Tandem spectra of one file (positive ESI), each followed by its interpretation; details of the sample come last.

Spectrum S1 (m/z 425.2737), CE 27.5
Large, > 25 %: m/z 67.0549 [C5H7+]; 71.0498 [C4H7O+]; 81.0704 [C6H9+]; 93.0703 [C7H9+]; 95.0859 [C7H11+]; 109.1014 [C8H13+]; 121.1012 [C9H13+]; 227.2001 [C14H27O2+]
Small, ≤ 25 %: m/z 69.0706 [C5H9+]; 79.0548 [C6H7+]; 85.0653 [C5H9O+]; 135.1166 [C10H15+]; 191.1792 [C14H23+]; 245.2110 [C14H29O3+]
Annotation: C20H41O9+; most likely C20H40O9 as [M+H]+. No structure assigned. Class: Fatty Acyls.

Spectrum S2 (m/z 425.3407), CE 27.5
Large, > 25 %: m/z 93.0703 [C7H9+]; 95.0859 [C7H11+]; 105.0701 [C8H9+]; 107.0858 [C8H11+]; 109.1014 [C8H13+]; 119.0856 [C9H11+]; 121.1013 [C9H13+]; 133.1011 [C10H13+]; 145.1010 [C11H13+]; 159.1168 [C12H15+]; 187.1480 [C14H19+]; 201.1636 [C15H21+]; 407.3306 [C29H43O+]; 425.3409 [precursor]
Annotation: Ion formula C29H45O2+; adduct and structure open. Class: Prenol lipids.

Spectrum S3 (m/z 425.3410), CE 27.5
Large, > 25 %: m/z 93.0704 [C7H9+]; 95.0860 [C7H11+]; 105.0702 [C8H9+]; 107.0858 [C8H11+]; 119.0857 [C9H11+]; 121.1013 [C9H13+]; 133.1011 [C10H13+]; 145.1011 [C11H13+]; 147.1167 [C11H15+]; 159.1168 [C12H15+]; 187.1480 [C14H19+]; 201.1636 [C15H21+]; 205.1586 [C14H21O+]; 425.3413 [precursor]
Annotation: Level 3: related to the [M+H-H2O]+ ion of Asiatic Acid, CC1CCC2(C(=O)O)CCC3(C)C(=CCC4C5(C)CC(O)C(O)C(C)(CO)C5CCC43C)C2C1C, with -CH2O2 (-46.0055 Da). (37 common, 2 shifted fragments) Ion formula C29H45O2+. Treat the relationship as a lead only.

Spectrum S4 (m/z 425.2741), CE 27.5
Large, > 25 %: m/z 67.0549 [C5H7+]; 71.0499 [C4H7O+]; 81.0705 [C6H9+]; 93.0703 [C7H9+]; 95.0859 [C7H11+]; 109.1015 [C8H13+]; 121.1013 [C9H13+]; 135.1167 [C10H15+]; 177.1021; 227.2003 [C14H27O2+]; 245.2109 [C14H29O3+]; 249.1600; 293.1852
Small, ≤ 25 %: m/z 85.0289 [C4H5O2+]
Annotation: C20H41O9+; most likely C20H40O9 as [M+H]+. No structure assigned. Class: Fatty Acyls.

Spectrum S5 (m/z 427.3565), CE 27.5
Large, > 25 %: m/z 69.0706 [C5H9+]; 165.0909 [C10H13O2+]
Small, ≤ 25 %: m/z 55.0550 [C4H7+]; 67.0548 [C5H7+]; 81.0705 [C6H9+]; 83.0860 [C6H11+]; 95.0860 [C7H11+]; 97.1015 [C7H13+]; 109.1017 [C8H13+]; 137.0957 [C9H13O+]; 149.0959 [C10H13O+]; 203.1063 [C13H15O2+]; 205.1221 [C13H17O2+]; 427.3548 [precursor]
Annotation: Ion formula C29H47O2+; adduct and structure open. Class: Prenol lipids.

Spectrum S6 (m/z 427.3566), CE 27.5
Large, > 25 %: m/z 81.0704 [C6H9+]; 93.0704 [C7H9+]; 95.0860 [C7H11+]; 105.0701 [C8H9+]; 107.0858 [C8H11+]; 109.1014 [C8H13+]; 119.0858 [C9H11+]; 121.1013 [C9H13+]; 133.1013 [C10H13+]; 135.1168 [C10H15+]; 147.1167 [C11H15+]; 161.1324 [C12H17+]; 203.1791 [C15H23+]; 427.3568 [precursor]
Annotation: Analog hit: Allobetulin | CC1(C)CCC23CCC4(C)C(CCC5C6(C)CCC(O)C(C)(C)C6CCC54C)C2C1OC3 | [M+H]+ | delta -16.0313 | -CH4. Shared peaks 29, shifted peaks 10. So [M+H]+ of C29H46O2.

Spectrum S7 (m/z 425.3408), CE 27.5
Large, > 25 %: m/z 93.0703 [C7H9+]; 95.0859 [C7H11+]; 105.0702 [C8H9+]; 107.0858 [C8H11+]; 109.1014 [C8H13+]; 119.0856 [C9H11+]; 121.1013 [C9H13+]; 133.1012 [C10H13+]; 145.1012 [C11H13+]; 147.1167 [C11H15+]; 187.1479 [C14H19+]; 201.1635 [C15H21+]; 205.1585 [C14H21O+]; 425.3411 [precursor]
Annotation: Level 3: related to the [M+H-H2O]+ ion of Asiatic Acid, CC1CCC2(C(=O)O)CCC3(C)C(=CCC4C5(C)CC(O)C(O)C(C)(CO)C5CCC43C)C2C1C, with -CH2O2 (-46.0055 Da). (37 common, 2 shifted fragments) Ion formula C29H45O2+. The scaffold is a hypothesis.

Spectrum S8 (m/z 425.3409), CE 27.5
Large, > 25 %: m/z 81.0704 [C6H9+]; 93.0703 [C7H9+]; 95.0859 [C7H11+]; 105.0701 [C8H9+]; 107.0857 [C8H11+]; 119.0856 [C9H11+]; 121.1013 [C9H13+]; 133.1010 [C10H13+]; 145.1010 [C11H13+]; 147.1166 [C11H15+]; 187.1479 [C14H19+]; 201.1635 [C15H21+]; 205.1585 [C14H21O+]; 425.3423 [precursor]
Annotation: Ion formula C29H45O2+; adduct and structure open. Class: Prenol lipids.

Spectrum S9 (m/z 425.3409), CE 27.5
Large, > 25 %: m/z 67.0549 [C5H7+]; 81.0704 [C6H9+]; 93.0703 [C7H9+]; 95.0859 [C7H11+]; 105.0701 [C8H9+]; 107.0857 [C8H11+]; 109.1014 [C8H13+]; 119.0856 [C9H11+]; 121.1013 [C9H13+]; 133.1010 [C10H13+]; 425.3395 [precursor]
Small, ≤ 25 %: m/z 135.1167 [C10H15+]; 145.1011 [C11H13+]; 159.1166 [C12H15+]
Annotation: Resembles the [M+H]+ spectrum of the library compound (CC(=CCCC(C)C1CCC2(C)C3=CCC4C(C)(C)C(=O)CCC4(C)C3CCC12C)C(=O)O, m/z 455.3520); the precursor differs by -CH2O. 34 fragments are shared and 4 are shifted. Likely C29H44O2, observed as [M+H]+. The link is tentative.

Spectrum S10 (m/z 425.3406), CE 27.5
Large, > 25 %: m/z 81.0704 [C6H9+]; 95.0859 [C7H11+]; 107.0858 [C8H11+]; 119.0857 [C9H11+]; 147.1168 [C11H15+]; 149.1324 [C11H17+]; 163.1480 [C12H19+]; 425.3409 [precursor]
Small, ≤ 25 %: m/z 93.0703 [C7H9+]; 105.0701 [C8H9+]; 109.1013 [C8H13+]; 121.1012 [C9H13+]; 133.1010 [C10H13+]; 145.1011 [C11H13+]
Annotation: Level 3: related to the [M+H-H2O]+ ion of methyl betulonate, C=C(C)C1CCC2(C(=O)OC)CCC3(C)C(CCC4C5(C)CCC(=O)C(C)(C)C5CCC43C)C12, with -C2H2 (-26.0157 Da). 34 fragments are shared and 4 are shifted. That gives C29H45O2+. The link is tentative.

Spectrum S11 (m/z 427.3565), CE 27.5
Large, > 25 %: m/z 81.0704 [C6H9+]; 93.0703 [C7H9+]; 95.0859 [C7H11+]; 107.0857 [C8H11+]; 109.1015 [C8H13+]; 119.0856 [C9H11+]; 121.1012 [C9H13+]; 135.1167 [C10H15+]; 191.1790 [C14H23+]; 205.1585 [C14H21O+]; 381.3510; 427.3569 [precursor]
Small, ≤ 25 %: m/z 133.1012 [C10H13+]; 409.3466 [C29H45O+]
Annotation: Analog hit: Allobetulin | CC1(C)CCC23CCC4(C)C(CCC5C6(C)CCC(O)C(C)(C)C6CCC54C)C2C1OC3 | [M+H-H2O]+ | delta +1.9793 | +O -CH2. 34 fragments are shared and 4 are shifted. Ion formula C29H47O2+. The link is tentative.

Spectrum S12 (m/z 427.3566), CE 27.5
Large, > 25 %: m/z 205.1586 [C14H21O+]; 427.3567 [precursor]
Small, ≤ 25 %: m/z 81.0704 [C6H9+]; 93.0703 [C7H9+]; 95.0859 [C7H11+]; 107.0857 [C8H11+]; 119.0857 [C9H11+]; 121.1013 [C9H13+]; 133.1011 [C10H13+]; 135.1168 [C10H15+]; 147.1168 [C11H15+]; 187.1479 [C14H19+]; 189.1636 [C14H21+]; 207.1740 [C14H23O+]
Annotation: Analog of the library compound (CC(=CCCC(C)C1CCC2(C)C3=CCC4C(C)(C)C(=O)CCC4(C)C3CCC12C)C(=O)O); mass difference -27.9949, -CO. (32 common, 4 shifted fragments) That gives C29H46O2 ([M+H]+). Treat the relationship as a lead only.

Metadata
Species named by the depositors: Catalpa ovata
Acquired on: Q Exactive
Title: Reference metabolome of Catalpa ovata, several tissues, redundant spectra removed
